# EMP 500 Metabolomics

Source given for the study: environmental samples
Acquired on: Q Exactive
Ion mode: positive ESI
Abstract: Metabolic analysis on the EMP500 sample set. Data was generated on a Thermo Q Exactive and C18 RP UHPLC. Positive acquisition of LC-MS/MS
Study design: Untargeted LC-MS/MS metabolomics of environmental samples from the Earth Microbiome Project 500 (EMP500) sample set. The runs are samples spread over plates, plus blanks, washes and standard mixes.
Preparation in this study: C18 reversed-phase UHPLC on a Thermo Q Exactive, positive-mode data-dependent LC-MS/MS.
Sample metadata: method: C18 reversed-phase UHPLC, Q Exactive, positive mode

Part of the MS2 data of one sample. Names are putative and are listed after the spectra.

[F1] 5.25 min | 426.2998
180.1018 <100> "C10H14NO2+"
134.0963 <97> "C9H12N+"
112.9996 <15>
81.0700 <9> "C6H9+"
95.0855 <9> "C7H11+"
93.0698 <8> "C7H9+"
426.3011 <7> "C27H40NO3+ (precursor)"
80.9480 <7>
109.1013 <6> "C8H13+"
135.1001 <6>
97.0648 <5> "C6H9O+"
71.0859 <5> "C5H11+"
107.0855 <5> "C8H11+"
121.1005 <4>
135.1168 <3>
73.0287 <3>
57.0705 <3>
75.0444 <3>
181.1051 <3>
79.0544 <2>
69.0704 <2>
82.9452 <2>
105.0698 <2>
149.1332 <2>
85.1014 <2>
89.0601 <2>
159.1163 <2>
380.2939 <2>
59.0607 <2>
182.1863 <1>
119.0856 <1>
67.0543 <1>
123.1169 <1>
368.8720 <1>
83.0859 <1>
102.0031 <1>
[F2] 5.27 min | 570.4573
103.0753 <100> "C5H11O2+"
59.0496 <85> "C3H7O+"
89.0597 <59> "C4H9O2+"
57.0703 <36> "C4H9+"
71.0858 <34> "C5H11+"
147.1015 <33> "C7H15O3+"
85.1013 <24> "C6H13+"
133.0860 <17> "C6H13O3+"
570.4578 <13> "C29H64NO9+ (precursor)"
73.0651 <10> "C4H9O+"
117.0910 <10> "C6H13O2+"
177.1124 <9> "C8H17O4+"
257.2468 <7> "C16H33O2+"
447.3452 <6>
97.1010 <6> "C7H13+"
385.2445 <4> "C17H37O9+"
99.1167 <4> "C7H15+"
301.2713 <3>
111.1168 <3> "C8H15+"
69.0702 <3> "C5H9+"
73.0288 <2>
87.0439 <2> "C4H7O2+"
83.0855 <2> "C6H11+"
169.1944 <2> "C12H25+"
80.9480 <1>
213.2211 <1> "C14H29O+"
107.0700 <1> "C4H11O3+"
104.0787 <1>
221.1380 <1> "C10H21O5+"
448.3501 <1>
553.4291 <1> "C29H61O9+ loss of NH3"
113.1325 <1> "C8H17+"
82.9447 <1>
161.1166 <1> "C8H17O3+"
[F3] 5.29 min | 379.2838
137.0597 <100> "C8H9O2+"
361.2737 <48> "C23H37O3+ loss of H2O"
95.0856 <18> "C7H11+"
81.0700 <13> "C6H9+"
111.0438 <13> "C6H7O2+"
109.1009 <11> "C8H13+"
125.0593 <8> "C7H9O2+"
315.2663 <7>
147.1167 <6> "C11H15+"
149.0963 <6> "C10H13O+"
135.1168 <6> "C10H15+"
379.2867 <6> "C23H39O4+ (precursor)"
69.0702 <6> "C5H9+"
149.1325 <6> "C11H17+"
121.1014 <6> "C9H13+"
333.2790 <6> "C22H37O2+ loss of CH2O2"
343.2646 <6> "C23H35O2+ loss of 2 H2O"
57.0704 <6> "C4H9+"
109.0648 <6> "C7H9O+"
97.1011 <5> "C7H13+"
161.0966 <5> "C11H13O+"
83.0857 <5> "C6H11+"
175.1121 <5> "C12H15O+"
67.0547 <5> "C5H7+"
123.1168 <5> "C9H15+"
80.9480 <5>
347.2597 <4> "C22H35O3+ loss of CH4O"
123.0444 <4> "C7H7O2+"
133.1010 <4> "C10H13+"
138.0634 <4>
107.0856 <4> "C8H11+"
163.1485 <4> "C12H19+"
165.0911 <4>
362.2766 <4>
193.1225 <4>
151.0751 <4>
[F4] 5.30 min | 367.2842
317.2474 <100> "C21H33O2+ loss of CH6O2"
165.1272 <55> "C11H17O+"
349.2740 <51> "C22H37O3+ loss of H2O"
80.9481 <44>
335.2584 <29> "C21H35O3+ loss of CH4O"
71.0858 <29> "C5H11+"
289.2517 <18> "C20H33O+ loss of C2H6O3"
81.0700 <17> "C6H9+"
99.0803 <11> "C6H11O+"
119.0854 <11> "C9H11+"
209.1902 <11> "C14H25O+"
109.1011 <9> "C8H13+"
109.0644 <8> "C7H9O+"
69.0702 <8> "C5H9+"
95.0853 <7> "C7H11+"
57.0703 <6> "C4H9+"
90.9769 <5>
279.2692 <5> "C19H35O+ loss of C3H4O3"
82.9449 <5>
67.0547 <5> "C5H7+"
321.8078 <5>
136.9861 <5>
90.0404 <4>
[F5] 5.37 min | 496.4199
89.0597 <100>
133.0859 <65>
283.1744 <50> "C12H27O7+"
177.1121 <16>
80.9480 <15>
142.9386 <13>
71.0858 <4>
239.1494 <3>
85.1017 <3>
73.0289 <3>
81.9916 <2>
112.0168 <2>
94.0453 <2>
57.0705 <2>
[F6] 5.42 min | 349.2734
349.2737 <100> "C22H37O3+ (precursor)"
179.1430 <86> "C12H19O+"
123.0804 <15> "C8H11O+"
293.2102 <9> "C18H29O3+ loss of C4H8"
71.0857 <5> "C5H11+"
95.0854 <5> "C7H11+"
331.2621 <4> "C22H35O2+ loss of H2O"
80.9479 <4>
99.0802 <4> "C6H11O+"
180.1461 <3>
81.0700 <2>
109.0647 <2>
193.1588 <2>
275.2000 <2>
107.0854 <2>
89.0598 <2>
151.1121 <2>
147.1167 <2>
73.0286 <1>
133.1014 <1>
69.0700 <1>
149.1319 <1>
121.1009 <1>
137.0965 <1>
82.9449 <1>
93.0698 <1>
165.1295 <1>
242.7513 <1>
135.1166 <1>
163.7997 <1>
105.0696 <1>
168.9231 <1>
[F7] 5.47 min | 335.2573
165.1275 <100> "C11H17O+"
335.2574 <55> "C21H35O3+ (precursor)"
71.0858 <23> "C5H11+"
80.9479 <19>
99.0803 <18> "C6H11O+"
81.0700 <16> "C6H9+"
317.2457 <12>
82.9450 <8>
145.1009 <7> "C11H13+"
93.0700 <7> "C7H9+"
95.0855 <7> "C7H11+"
107.0856 <7> "C8H11+"
119.0856 <6> "C9H11+"
135.1165 <6> "C10H15+"
219.1745 <4>
201.1634 <4>
121.1009 <4>
159.1166 <4>
67.0545 <3>
133.1008 <3>
109.0647 <3>
90.9767 <3>
147.1170 <3>
105.0698 <3>
109.1015 <2>
203.1429 <2>
123.1171 <2>
131.0857 <2>
149.0235 <2>
91.0543 <2>
191.1436 <2>
151.1122 <2>
141.1273 <2>
79.0545 <2>
71.0495 <2>
185.1324 <2>
[F8] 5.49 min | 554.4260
73.0286 <100> "C3H5O2+"
89.0597 <97> "C4H9O2+"
133.0859 <46> "C6H13O3+"
71.0858 <35> "C5H11+"
57.0705 <32> "C4H9+"
85.1011 <19> "C6H13+"
177.1118 <17> "C8H17O4+"
327.2006 <15> "C14H31O8+"
80.9479 <15>
95.0857 <7> "C7H11+"
81.0701 <7> "C6H9+"
97.1011 <7> "C7H13+"
69.0703 <5> "C5H9+"
205.1064 <5> "C9H17O5+"
117.0538 <5> "C5H9O3+"
447.3412 <4>
82.9448 <4>
497.2276 <4>
104.8602 <3>
102.8872 <3>
87.0435 <3>
[F9] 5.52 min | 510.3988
89.0597 <100> "C4H9O2+"
73.0286 <67> "C3H5O2+"
133.0859 <51> "C6H13O3+"
57.0703 <35> "C4H9+"
71.0858 <27> "C5H11+"
283.1750 <25> "C12H27O7+"
80.9480 <21>
177.1125 <19> "C8H17O4+"
85.1013 <19> "C6H13+"
465.3791 <13> "C25H53O7+ loss of CH3NO"
184.8885 <5>
83.0858 <4> "C6H11+"
112.9996 <4>
510.3927 <4>
355.3530 <3>
221.1406 <3>
170.8569 <3>
331.9413 <3>
240.7998 <3>
[F10] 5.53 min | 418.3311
334.2735 <100> "C21H36NO2+ loss of C5H8O"
316.2633 <96> "C21H34NO+"
418.3331 <57> "C26H44NO3+ (precursor)"
57.0703 <39> "C4H9+"
85.0649 <24> "C5H9O+"
80.9480 <15>
164.1435 <15> "C11H18N+"
184.8893 <11>
89.0598 <5>
73.0288 <5> "C3H5O2+"
400.3224 <5> "C26H42NO2+ loss of H2O"
152.1433 <5> "C10H18N+"
317.2672 <5>
332.2611 <4>
133.0863 <4>
82.9450 <4>
335.2752 <4>
232.2053 <4>
108.0810 <3>
134.0891 <3>
78.0745 <3>
73.0580 <3>
86.9709 <2>
[F11] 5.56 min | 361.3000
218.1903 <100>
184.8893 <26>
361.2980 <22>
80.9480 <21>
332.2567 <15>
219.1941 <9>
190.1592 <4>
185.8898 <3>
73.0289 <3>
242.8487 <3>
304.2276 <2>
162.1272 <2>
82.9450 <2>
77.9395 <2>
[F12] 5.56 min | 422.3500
89.0597 <100>
73.0286 <97> "C3H5O2+"
195.1227 <74> "C8H19O5+"
133.0859 <46>
71.0858 <37> "C5H11+"
57.0704 <35> "C4H9+"
80.9481 <26>
377.3269 <25> "C21H45O5+ loss of CH3NO"
85.1012 <20> "C6H13+"
90.9770 <16>
223.1188 <13>
177.1123 <11>
107.0703 <10> "C4H11O3+"
82.9453 <5>
151.0973 <4> "C6H15O4+"
95.0859 <3>
395.3102 <3>
325.9846 <3>
156.1385 <3>
83.0864 <3>
400.0007 <3>
60.9222 <2>
[F13] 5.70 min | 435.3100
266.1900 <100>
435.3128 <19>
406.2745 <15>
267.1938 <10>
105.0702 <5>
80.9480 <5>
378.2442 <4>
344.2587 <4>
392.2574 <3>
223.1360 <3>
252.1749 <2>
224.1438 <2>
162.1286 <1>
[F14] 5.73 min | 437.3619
419.3521 <100> "C27H47O3+ loss of H2O"
401.3417 <90> "C27H45O2+ loss of 2 H2O"
165.1274 <68> "C11H17O+"
71.0858 <32> "C5H11+"
373.3466 <31> "C26H45O+ loss of CH2O2 + H2O"
268.2060 <28>
105.0698 <26> "C8H9+"
81.0701 <23> "C6H9+"
95.0857 <22> "C7H11+"
99.0804 <20> "C6H11O+"
109.1011 <18> "C8H13+"
109.0650 <17> "C7H9O+"
69.0702 <17> "C5H9+"
293.2832 <16> "C20H37O+"
119.0856 <16> "C9H11+"
267.1936 <14>
161.1323 <12> "C12H17+"
269.2084 <12>
93.0699 <12> "C7H9+"
89.0596 <11>
295.2238 <11>
368.2532 <11>
402.3441 <10>
135.1172 <10> "C10H15+"
147.1171 <9> "C11H15+"
107.0856 <9> "C8H11+"
83.0855 <6> "C6H11+"
57.0704 <6> "C4H9+"
97.1012 <6> "C7H13+"
73.0287 <6> "C3H5O2+"
198.1279 <6>
91.0541 <6> "C7H7+"
80.9479 <5>
133.1015 <5> "C10H13+"
420.3553 <5>
67.0545 <5> "C5H7+"
[F15] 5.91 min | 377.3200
57.0703 <100> "C4H9+"
69.0702 <95> "C5H9+"
156.1382 <53>
377.3213 <38> "C28H41+ (precursor)"
83.0856 <24> "C6H11+"
251.1798 <23> "C19H23+"
81.0701 <21> "C6H9+"
252.1870 <12> "C19H24+•"
73.0287 <10>
151.0966 <9>
89.0598 <8>
211.1479 <6> "C16H19+"
100.0756 <6>
125.1329 <6> "C9H17+"
80.9480 <6>
82.9450 <6>
234.2203 <6>
358.6996 <5>
273.8107 <5>
138.1649 <5>
129.8833 <4>
50.0735 <4>
[F16] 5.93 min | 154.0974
154.0971 <100> "C7H12N3O+ (precursor)"
126.0661 <75> "C5H8N3O+ loss of C2H4"
112.0868 <30> "C5H10N3+ loss of C2H2O"
136.0865 <19> "C7H10N3+ loss of H2O"
59.0608 <17> "C2H7N2+ loss of C5H5NO"
109.0756 <15> "C6H9N2+ loss of CH3NO"
95.0602 <13> "C5H7N2+ loss of C2H5NO"
98.0072 <12>
90.0006 <12>
113.0710 <12> "C5H9N2O+ loss of C2H3N"
101.0109 <10>
113.1072 <10>
70.0654 <10> "C4H8N+ loss of C3H4N2O"
89.0019 <10>
112.0503 <9> "C4H6N3O+ loss of C3H6"
111.0917 <8> "C6H11N2+ loss of HNCO"
68.0497 <7> "C4H6N+ loss of C3H6N2O"
137.0708 <6> "C7H9N2O+ loss of NH3"
96.0447 <6> "C5H6NO+ loss of C2H6N2"
111.0668 <5>
112.0762 <5> "C6H10NO+ loss of CH2N2"
85.0398 <4> "C3H5N2O+ loss of C4H7N"
96.0809 <4> "C6H10N+ loss of CH2N2O"
125.0820 <4>
71.0606 <4> "C3H7N2+ loss of C4H5NO"
72.9373 <4>
99.0063 <3>
131.9743 <3>
113.9639 <3>
111.0740 <3>
69.0702 <3>
135.0915 <3>
95.0857 <3>
112.1121 <3>
110.0965 <3>
136.0773 <2>
[F17] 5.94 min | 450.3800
73.0286 <100> "C3H5O2+"
89.0597 <99>
195.1225 <95> "C8H19O5+"
133.0860 <55>
71.0857 <49> "C5H11+"
57.0704 <36> "C4H9+"
85.1011 <24> "C6H13+"
405.3595 <10>
177.1123 <7>
223.1167 <6> "C9H19O6+"
108.8422 <6>
117.0640 <5>
53.0823 <4>
[F18] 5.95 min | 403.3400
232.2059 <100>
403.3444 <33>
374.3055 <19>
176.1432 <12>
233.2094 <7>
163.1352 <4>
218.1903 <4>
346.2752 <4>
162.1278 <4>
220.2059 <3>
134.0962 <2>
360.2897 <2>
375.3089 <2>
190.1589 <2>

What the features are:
F1 (426.2998): Likely formula C27H39NO3 ([M+H]+, ion C27H40NO3+). (p = 0.88).
Possible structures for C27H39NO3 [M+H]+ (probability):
  Spongidepsin, C#CCCCC1CC(C)CCC(C)CC(C)C(=O)N(C)C(Cc2ccccc2)C(=O)O1 (0.44)
  something else (0.56)
F2 (570.4573): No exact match. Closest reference: Polidocanol, CCCCCCCCCCCCOCCOCCOCCOCCOCCOCCOCCOCCOCCO ([M+NH4]+ 600.4681), shifted by -30.0106 (-CH2O). (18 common, 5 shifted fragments) Ion C29H64NO9+, neutral C29H60O9. The formula is firmer than the structure.
F3 (379.2838): Ion formula C23H39O4+; adduct and structure open.
F4 (367.2842): Ion formula C22H39O4+; adduct and structure open. (p = 0.99)
F5 (496.4199): Likely formula C26H54O7 ([M+NH4]+, ion C26H58NO7+). Class: Organooxygen compounds. (p = 0.90).
Possible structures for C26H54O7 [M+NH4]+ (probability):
  3,6,9,12,15,18-Hexaoxadotriacontan-1-ol, CCCCCCCCCCCCCCOCCOCCOCCOCCOCCOCCO (0.30)
  CCCCCCCCCCCCC(C)OCCOCCOCCOCCOCCOCCO (in silico) (0.07)
  something else (0.63)
F6 (349.2734): Ion formula C22H37O3+; adduct and structure open. (p = 1.00)
F7 (335.2573): Ion formula C21H35O3+; adduct and structure open. (p = 0.99)
F8 (554.4260): Likely formula C28H56O9 ([M+NH4]+, ion C28H60NO9+). (p = 0.98).
Possible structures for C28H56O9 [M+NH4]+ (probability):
  CCCCCCCCCCCCCC(=O)OCCOCCOCCOCCOCCOCCOCCO (0.25)
  something else (0.75)
F9 (510.3988): Likely formula C26H52O8 ([M+NH4]+, ion C26H56NO8+). Class: Carboxylic acids and derivatives. (p = 0.97).
Possible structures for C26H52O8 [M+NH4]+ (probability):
  CCCCCCCCCCCCCOCCOCCOCCOCCOCCOCCOC=O (in silico) (0.05)
  CCCCCCCCCCCCCC(=O)OCCOCCOCCOCCOCCOCCO (0.05)
  something else (0.90)
F10 (418.3311): Ion formula C26H44NO3+; adduct and structure open. (p = 0.99)
F11 (361.3000): No confident match or formula.
F12 (422.3500): Likely formula C22H44O6 ([M+NH4]+, ion C22H48NO6+). Class: Carboxylic acids and derivatives. (p = 0.93).
Possible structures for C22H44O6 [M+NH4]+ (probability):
  CCCCCCCCCCCCCOCCOCCOCCOCCOC=O (in silico) (0.20)
  something else (0.80)
F13 (435.3100): Unassigned.
F14 (437.3619): Ion formula C27H49O4+; adduct and structure open.
F15 (377.3200): Ion formula C28H41+; adduct and structure open. Class: Steroids and steroid derivatives.
F16 (154.0974): Likely formula C7H11N3O ([M+H]+, ion C7H12N3O+). (p = 0.85).
Possible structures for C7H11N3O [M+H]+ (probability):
  N-Acetylhistamine, CC(=O)NCCc1c[nH]cn1 (0.24)
  something else (0.76)
F17 (450.3800): Likely formula C24H48O6 ([M+NH4]+, ion C24H52NO6+). (p = 0.98).
Possible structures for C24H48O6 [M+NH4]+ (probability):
  CCCCCCCCCCCCCCCOCCOCCOCCOCCOC=O (in silico) (0.20)
  something else (0.80)
F18 (403.3400): Unassigned.
